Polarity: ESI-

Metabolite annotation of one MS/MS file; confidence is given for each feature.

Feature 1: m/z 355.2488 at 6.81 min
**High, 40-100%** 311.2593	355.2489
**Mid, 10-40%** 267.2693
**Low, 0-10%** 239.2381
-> Likely formula C20H36O5 ([M-H]-, ion C20H35O5-).

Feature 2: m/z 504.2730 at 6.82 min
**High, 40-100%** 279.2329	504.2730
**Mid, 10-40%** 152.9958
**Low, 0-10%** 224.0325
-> Likely formula C24H44NO8P ([M-H]-, ion C24H43NO8P-).
Structure candidates for C24H44NO8P [M-H]-, most likely first: 18% CCCCCC=CCC=CCCCCCCCC(=O)OCC(O)COP(=O)(O)OCCNC=O (in silico); 6% CCCCC=CCC=CCCCCCCCC(=O)NCCOP(=O)(O)OCC(O)COC(C)=O; 76% not listed

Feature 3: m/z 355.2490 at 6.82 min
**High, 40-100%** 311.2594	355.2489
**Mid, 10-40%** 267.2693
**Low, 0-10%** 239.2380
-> Assigned ions: 311.2594 C19H35O3-, 267.2693 C18H35O-, 239.2380 C16H31O-. Likely formula C20H36O5 ([M-H]-, ion C20H35O5-).

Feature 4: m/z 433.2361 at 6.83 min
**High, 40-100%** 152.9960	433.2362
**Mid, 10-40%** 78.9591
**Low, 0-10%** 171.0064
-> Main product ions: 171.0064 C3H8O6P-, 152.9960 C3H6O5P-, 78.9591 O3P-. Likely formula C21H39O7P ([M-H]-, ion C21H38O7P-). Likely class: Glycerophospholipids.

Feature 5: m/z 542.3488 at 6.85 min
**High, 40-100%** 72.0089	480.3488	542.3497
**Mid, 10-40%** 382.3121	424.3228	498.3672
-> Peaks explained: 480.3488 C31H46NO3-, 72.0089 C2H2NO2-. Likely formula C32H49NO6 ([M-H]-, ion C32H48NO6-).
Structure candidates for C32H49NO6 [M-H]-, most likely first: 19% C=C(C)C1CCC2(C(=O)O)CCC3(C)C(CCC4C5(C)CCC(O)C(C)(C(=O)NCC(=O)O)C5CCC43C)C12; 4% C=C(C)C1CCC2(C(=O)NCC(=O)O)CCC3(C)C(CCC4C5(C)CCC(O)C(C)(C(=O)O)C5CCC43C)C12; 77% not listed
